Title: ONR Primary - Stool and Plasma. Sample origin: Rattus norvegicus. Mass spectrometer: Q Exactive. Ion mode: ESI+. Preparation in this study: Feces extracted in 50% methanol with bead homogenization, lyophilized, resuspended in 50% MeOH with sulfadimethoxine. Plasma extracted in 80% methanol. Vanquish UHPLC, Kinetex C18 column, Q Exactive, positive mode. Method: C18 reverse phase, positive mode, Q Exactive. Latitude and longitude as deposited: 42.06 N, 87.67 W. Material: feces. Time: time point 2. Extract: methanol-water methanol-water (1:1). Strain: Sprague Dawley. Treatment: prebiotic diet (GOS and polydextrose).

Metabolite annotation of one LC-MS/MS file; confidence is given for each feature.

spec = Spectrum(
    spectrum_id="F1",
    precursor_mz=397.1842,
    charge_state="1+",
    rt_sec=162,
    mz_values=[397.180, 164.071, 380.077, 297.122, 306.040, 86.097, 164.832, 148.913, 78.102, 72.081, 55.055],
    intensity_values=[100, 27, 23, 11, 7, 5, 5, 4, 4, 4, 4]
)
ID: Unassigned.

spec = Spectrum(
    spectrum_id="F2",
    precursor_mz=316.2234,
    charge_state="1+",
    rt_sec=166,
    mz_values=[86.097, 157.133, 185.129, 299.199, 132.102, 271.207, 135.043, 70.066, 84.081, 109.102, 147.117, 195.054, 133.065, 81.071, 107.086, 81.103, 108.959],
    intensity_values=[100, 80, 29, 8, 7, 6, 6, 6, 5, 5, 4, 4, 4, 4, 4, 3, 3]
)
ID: Assigned ions: 185.129 C9H17N2O2+, 157.133 C8H17N2O+, 132.102 C6H14NO2+, 86.097 C5H12N+, 84.081 C5H10N+, 70.066 C4H8N+. C15H30N3O4+; most likely C15H29N3O4 as [M+H]+. No structure assigned.
Structure candidates for C15H29N3O4 [M+H]+, most likely first: Ala-Ile-Ile, CCC(C)C(NC(=O)C(NC(=O)C(C)N)C(C)CC)C(=O)O, p=0.08 | Ala-Ile-Leu, CCC(C)C(NC(=O)C(C)N)C(=O)NC(CC(C)C)C(=O)O, p=0.06 | Ala-Leu-Ile, CCC(C)C(NC(=O)C(CC(C)C)NC(=O)C(C)N)C(=O)O, p=0.05 | Ala-Leu-Leu, CC(C)CC(NC(=O)C(CC(C)C)NC(=O)C(C)N)C(=O)O, p=0.03 | other, p=0.78

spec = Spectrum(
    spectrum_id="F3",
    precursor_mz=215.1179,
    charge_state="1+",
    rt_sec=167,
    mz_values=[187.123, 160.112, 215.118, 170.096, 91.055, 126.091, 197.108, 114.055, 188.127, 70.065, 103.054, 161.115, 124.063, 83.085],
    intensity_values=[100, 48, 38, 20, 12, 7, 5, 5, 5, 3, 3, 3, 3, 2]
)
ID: Peaks explained: 187.123 C12H15N2+, 170.096 C12H12N+, 160.112 C11H14N+, 91.055 C7H7+. The ion is C13H15N2O+.

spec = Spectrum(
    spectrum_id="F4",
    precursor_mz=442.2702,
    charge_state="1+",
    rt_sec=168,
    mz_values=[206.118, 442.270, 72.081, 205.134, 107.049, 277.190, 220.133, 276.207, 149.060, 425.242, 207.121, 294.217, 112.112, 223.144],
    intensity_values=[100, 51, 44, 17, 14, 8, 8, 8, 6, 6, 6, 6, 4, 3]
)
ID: C25H36N3O4+; most likely C25H35N3O4 as [M+H]+. No structure assigned. Class: Phenols.
Structure candidates for C25H35N3O4 [M+H]+, most likely first: NCCCCN(CCCNC(=O)CCc1ccc(O)cc1)C(=O)CCc1ccc(O)cc1 (in silico), p=0.17 | O=C(CCc1ccc(O)cc1)NCCCCNCCCNC(=O)CCc1ccc(O)cc1 (in silico), p=0.03 | other, p=0.80

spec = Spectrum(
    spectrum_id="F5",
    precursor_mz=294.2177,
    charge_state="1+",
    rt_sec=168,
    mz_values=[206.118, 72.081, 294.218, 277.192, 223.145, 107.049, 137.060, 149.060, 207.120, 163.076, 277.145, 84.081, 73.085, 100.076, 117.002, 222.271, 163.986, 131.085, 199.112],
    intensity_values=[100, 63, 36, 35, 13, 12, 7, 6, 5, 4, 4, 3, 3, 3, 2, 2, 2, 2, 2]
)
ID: Main product ions: 206.118 C12H16NO2+, 72.081 C4H10N+. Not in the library, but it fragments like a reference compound (NCCCCNCCCNC(=O)C=Cc1ccccc1) offset by +18.0106 = +H2O. That gives C16H28N3O2+. Reads as water added: a hydrated form, or a less dehydrated ion of the same compound. Treat the relationship as a lead only.

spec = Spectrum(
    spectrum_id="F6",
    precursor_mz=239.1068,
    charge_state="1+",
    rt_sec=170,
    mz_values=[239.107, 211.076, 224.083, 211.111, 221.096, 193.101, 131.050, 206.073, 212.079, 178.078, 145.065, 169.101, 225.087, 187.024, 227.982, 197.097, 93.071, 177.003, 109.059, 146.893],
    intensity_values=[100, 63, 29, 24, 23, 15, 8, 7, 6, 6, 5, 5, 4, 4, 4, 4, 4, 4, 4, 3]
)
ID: Peaks explained: 221.096 C16H13O+, 211.076 C14H11O2+, 193.101 C15H13+, 131.050 C9H7O+. The ion is C16H15O2+.

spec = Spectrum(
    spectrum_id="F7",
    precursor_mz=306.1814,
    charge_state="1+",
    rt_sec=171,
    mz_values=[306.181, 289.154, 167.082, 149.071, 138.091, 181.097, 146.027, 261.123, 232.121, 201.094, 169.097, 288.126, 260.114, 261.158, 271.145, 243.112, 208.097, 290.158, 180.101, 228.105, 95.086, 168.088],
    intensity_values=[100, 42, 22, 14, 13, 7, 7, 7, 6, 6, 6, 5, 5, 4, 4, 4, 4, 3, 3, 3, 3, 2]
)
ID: Peaks explained: 289.154 C16H21N2O3+, 167.082 C8H11N2O2+. Tentative composition C16H24N3O3+.

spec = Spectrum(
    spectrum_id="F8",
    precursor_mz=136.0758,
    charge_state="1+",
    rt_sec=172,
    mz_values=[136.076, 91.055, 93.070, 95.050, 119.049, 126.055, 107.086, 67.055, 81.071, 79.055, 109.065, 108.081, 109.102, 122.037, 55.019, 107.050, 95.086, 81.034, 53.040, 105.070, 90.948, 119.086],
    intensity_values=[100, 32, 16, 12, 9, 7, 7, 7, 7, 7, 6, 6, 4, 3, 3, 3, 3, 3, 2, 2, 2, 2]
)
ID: Main product ions: 93.070 C7H9+, 91.055 C7H7+. The ion is C8H10NO+. May be an in-source fragment.

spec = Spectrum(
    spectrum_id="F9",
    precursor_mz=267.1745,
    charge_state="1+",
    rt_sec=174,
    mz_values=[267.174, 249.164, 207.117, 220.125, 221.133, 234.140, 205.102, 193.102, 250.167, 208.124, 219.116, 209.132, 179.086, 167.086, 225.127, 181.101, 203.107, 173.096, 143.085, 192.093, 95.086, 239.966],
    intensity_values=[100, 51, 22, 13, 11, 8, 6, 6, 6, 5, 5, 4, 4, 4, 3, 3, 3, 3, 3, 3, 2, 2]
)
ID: Fragments: 249.164 C19H21+, 221.133 C17H17+, 207.117 C16H15+. The ion is C19H23O+.

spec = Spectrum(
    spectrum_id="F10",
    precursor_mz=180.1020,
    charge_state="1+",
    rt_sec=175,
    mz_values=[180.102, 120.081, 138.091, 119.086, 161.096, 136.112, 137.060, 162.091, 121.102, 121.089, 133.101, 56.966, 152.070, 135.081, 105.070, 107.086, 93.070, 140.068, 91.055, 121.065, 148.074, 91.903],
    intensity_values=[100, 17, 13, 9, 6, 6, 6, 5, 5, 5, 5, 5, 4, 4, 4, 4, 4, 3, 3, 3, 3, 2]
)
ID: Fragment formulas: 138.091 C8H12NO+, 136.112 C9H14N+, 120.081 C8H10N+, 119.086 C9H11+. The ion is C10H14NO2+.

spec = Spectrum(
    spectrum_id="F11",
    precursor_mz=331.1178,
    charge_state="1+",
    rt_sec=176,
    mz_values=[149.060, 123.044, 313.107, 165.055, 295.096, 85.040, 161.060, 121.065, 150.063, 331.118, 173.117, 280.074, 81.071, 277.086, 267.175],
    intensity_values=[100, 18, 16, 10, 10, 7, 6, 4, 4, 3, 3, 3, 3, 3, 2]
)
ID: Peaks explained: 149.060 C9H9O2+, 123.044 C7H7O2+. C18H19O6+; most likely C18H18O6 as [M+H]+. No structure assigned. Class: Furanoid lignans.
Structure candidates for C18H18O6 [M+H]+, most likely first: 3,4-bis[(3,4-dihydroxyphenyl)methyl]oxolan-2-one, O=C1OCC(Cc2ccc(O)c(O)c2)C1Cc1ccc(O)c(O)c1, p=0.13 | O=C1OCC(Cc2cc(O)cc(O)c2)C1Cc1cc(O)cc(O)c1 (in silico), p=0.06 | other, p=0.81

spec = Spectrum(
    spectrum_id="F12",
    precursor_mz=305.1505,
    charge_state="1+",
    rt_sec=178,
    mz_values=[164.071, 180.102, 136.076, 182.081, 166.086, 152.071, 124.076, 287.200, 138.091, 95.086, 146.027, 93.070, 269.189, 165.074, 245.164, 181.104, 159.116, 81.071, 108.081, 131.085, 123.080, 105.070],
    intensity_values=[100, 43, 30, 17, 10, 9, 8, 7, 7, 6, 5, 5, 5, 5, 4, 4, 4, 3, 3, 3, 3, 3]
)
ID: Assigned ions: 180.102 C10H14NO2+, 164.071 C9H10NO2+, 136.076 C8H10NO+. The ion is C16H21N2O4+. Class: Pyridines and derivatives.

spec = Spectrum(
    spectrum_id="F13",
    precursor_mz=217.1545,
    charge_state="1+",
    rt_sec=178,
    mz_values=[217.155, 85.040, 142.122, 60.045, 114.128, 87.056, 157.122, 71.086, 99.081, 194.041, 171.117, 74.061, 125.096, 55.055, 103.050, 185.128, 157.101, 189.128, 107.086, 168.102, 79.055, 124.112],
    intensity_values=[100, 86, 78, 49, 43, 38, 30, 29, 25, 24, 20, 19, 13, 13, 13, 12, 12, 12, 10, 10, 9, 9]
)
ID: Fragments: 157.122 C9H17O2+, 142.122 C8H16NO+, 114.128 C7H16N+, 87.056 C3H7N2O+, 85.040 C3H5N2O+, 60.045 C2H6NO+. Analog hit: prima-1 | O=C1C2CCN(CC2)C1(CO)CO | [M+NH4]+ | delta +14.0157 | +CH2. Formula C10H17NO3, [M+NH4]+. Treat the relationship as a lead only.

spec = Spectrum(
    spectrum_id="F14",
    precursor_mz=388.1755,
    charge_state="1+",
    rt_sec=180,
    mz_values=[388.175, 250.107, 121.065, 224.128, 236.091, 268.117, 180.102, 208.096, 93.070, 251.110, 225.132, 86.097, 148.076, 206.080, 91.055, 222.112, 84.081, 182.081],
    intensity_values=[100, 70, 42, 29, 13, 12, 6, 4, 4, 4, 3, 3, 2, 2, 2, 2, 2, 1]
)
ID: Peaks explained: 250.107 C13H16NO4+, 236.091 C12H14NO4+, 224.128 C12H18NO3+, 121.065 C8H9O+. The ion is C21H26NO6+.

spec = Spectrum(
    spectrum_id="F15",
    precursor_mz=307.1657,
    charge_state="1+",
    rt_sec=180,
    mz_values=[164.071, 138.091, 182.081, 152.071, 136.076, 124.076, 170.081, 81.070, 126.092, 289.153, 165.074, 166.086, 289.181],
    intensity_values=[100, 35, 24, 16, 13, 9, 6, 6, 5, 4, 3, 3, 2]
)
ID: Assigned ions: 182.081 C9H12NO3+, 164.071 C9H10NO2+, 152.071 C8H10NO2+, 138.091 C8H12NO+, 136.076 C8H10NO+, 124.076 C7H10NO+. The ion is C16H23N2O4+.

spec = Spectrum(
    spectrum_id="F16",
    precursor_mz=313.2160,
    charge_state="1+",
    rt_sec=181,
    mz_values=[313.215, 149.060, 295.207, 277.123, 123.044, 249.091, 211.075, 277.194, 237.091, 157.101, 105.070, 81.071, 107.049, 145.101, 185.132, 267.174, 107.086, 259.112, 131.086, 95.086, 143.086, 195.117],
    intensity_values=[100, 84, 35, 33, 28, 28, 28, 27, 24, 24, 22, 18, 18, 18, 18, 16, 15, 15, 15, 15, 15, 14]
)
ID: Assigned ions: 295.207 C21H27O+, 157.101 C12H13+, 149.060 C9H9O2+, 123.044 C7H7O2+. The ion is C21H29O2+.
Structure candidates for C21H28O2 [M+H]+, most likely first: dydrogesterone, CC(=O)C1CCC2C3C=CC4=CC(=O)CCC4(C)C3CCC12C, p=0.22 | CC(=O)C1CCC2C3C=CC4=CCC(=O)CC4(C)C3CCC12C, p=0.08 | C=C1C=C2C(C(C(C)=O)C1)C1CCCC=C1C1CCCCC21O, p=0.05 | other, p=0.65

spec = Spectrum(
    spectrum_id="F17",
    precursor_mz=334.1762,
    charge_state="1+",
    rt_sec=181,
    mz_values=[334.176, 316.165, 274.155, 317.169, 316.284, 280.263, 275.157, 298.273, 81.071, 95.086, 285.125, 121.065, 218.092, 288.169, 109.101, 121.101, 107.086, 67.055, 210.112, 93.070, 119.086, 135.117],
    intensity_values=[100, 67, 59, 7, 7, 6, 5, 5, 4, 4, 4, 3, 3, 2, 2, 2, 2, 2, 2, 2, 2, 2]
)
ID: Fragment formulas: 316.165 C17H22N3O3+, 285.125 C16H17N2O3+, 274.155 C15H20N3O2+, 121.065 C8H9O+, 95.086 C7H11+, 81.071 C6H9+. Tentative composition C17H24N3O4+.

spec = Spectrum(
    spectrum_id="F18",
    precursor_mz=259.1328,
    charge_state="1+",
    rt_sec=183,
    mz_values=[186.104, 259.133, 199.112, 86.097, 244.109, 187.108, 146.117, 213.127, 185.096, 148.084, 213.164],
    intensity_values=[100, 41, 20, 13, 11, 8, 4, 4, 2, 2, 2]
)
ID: The ion is best explained as C16H19O3+.

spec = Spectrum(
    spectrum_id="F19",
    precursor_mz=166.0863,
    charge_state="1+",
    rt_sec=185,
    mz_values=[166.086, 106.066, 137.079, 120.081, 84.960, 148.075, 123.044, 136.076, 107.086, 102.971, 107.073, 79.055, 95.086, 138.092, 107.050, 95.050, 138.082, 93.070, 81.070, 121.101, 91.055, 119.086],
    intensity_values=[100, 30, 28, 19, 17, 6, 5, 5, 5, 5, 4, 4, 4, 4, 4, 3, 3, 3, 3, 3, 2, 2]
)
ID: Fragments: 148.075 C9H10NO+, 123.044 C7H7O2+, 120.081 C8H10N+, 106.066 C7H8N+. The ion is C9H12NO2+.

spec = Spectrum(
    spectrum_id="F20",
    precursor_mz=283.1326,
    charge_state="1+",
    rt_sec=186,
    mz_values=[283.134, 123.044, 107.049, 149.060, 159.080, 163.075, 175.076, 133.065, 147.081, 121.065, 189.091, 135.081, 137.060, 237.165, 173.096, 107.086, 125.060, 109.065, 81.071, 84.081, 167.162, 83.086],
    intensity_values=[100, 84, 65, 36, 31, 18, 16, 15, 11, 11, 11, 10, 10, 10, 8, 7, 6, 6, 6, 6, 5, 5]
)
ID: Main product ions: 123.044 C7H7O2+, 107.049 C7H7O+. The ion is C18H19O3+.

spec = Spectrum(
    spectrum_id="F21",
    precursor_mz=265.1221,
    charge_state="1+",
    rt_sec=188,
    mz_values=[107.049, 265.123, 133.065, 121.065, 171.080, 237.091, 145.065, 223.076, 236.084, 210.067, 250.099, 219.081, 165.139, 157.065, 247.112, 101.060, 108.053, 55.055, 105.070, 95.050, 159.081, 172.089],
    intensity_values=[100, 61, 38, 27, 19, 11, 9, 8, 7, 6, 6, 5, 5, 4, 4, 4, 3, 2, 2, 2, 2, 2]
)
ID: Assigned ions: 171.080 C12H11O+, 133.065 C9H9O+, 121.065 C8H9O+, 107.049 C7H7O+. The ion is C18H17O2+.
Structure candidates, most likely first: 5,6,11,12-tetrahydrochrysene-2,8-diol, Oc1ccc2c(c1)CCC1=C2CCc2cc(O)ccc21 as [M+H]+, p=0.06 | 3'-methyl-2,2'-spirobi[1,3-dihydroindene]-1',5,5'-triol, CC1c2cc(O)ccc2C(O)C12Cc1ccc(O)cc1C2 as [M+H-H2O]+, p=0.04 | other, p=0.90

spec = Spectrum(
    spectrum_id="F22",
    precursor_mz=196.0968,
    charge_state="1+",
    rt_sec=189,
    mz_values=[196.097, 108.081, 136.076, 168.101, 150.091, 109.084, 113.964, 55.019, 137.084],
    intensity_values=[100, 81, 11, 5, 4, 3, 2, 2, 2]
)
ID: Peaks explained: 168.101 C9H14NO2+, 150.091 C9H12NO+, 136.076 C8H10NO+, 108.081 C7H10N+. The ion is C10H14NO3+.

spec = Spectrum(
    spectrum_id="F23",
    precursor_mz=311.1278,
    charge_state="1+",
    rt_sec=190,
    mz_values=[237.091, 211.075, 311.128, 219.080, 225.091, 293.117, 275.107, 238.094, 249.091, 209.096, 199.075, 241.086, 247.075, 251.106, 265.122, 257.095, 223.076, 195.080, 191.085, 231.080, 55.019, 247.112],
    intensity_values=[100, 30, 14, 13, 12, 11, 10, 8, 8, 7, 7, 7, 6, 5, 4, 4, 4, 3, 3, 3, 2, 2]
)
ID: Main product ions: 237.091 C16H13O2+, 225.091 C15H13O2+, 219.080 C16H11O+, 211.075 C14H11O2+. The ion is C19H19O4+.

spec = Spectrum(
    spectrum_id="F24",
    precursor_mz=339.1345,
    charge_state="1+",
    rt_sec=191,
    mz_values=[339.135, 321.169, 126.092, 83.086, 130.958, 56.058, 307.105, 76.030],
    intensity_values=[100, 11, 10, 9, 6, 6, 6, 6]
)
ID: Unassigned.

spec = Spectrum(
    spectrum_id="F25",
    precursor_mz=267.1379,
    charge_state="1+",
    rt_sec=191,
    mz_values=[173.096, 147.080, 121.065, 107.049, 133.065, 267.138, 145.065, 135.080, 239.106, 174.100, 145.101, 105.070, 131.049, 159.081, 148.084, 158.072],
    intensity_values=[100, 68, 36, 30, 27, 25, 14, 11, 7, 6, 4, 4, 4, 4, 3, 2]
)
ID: Assigned ions: 173.096 C12H13O+, 147.080 C10H11O+, 121.065 C8H9O+, 107.049 C7H7O+. The ion is C18H19O2+.
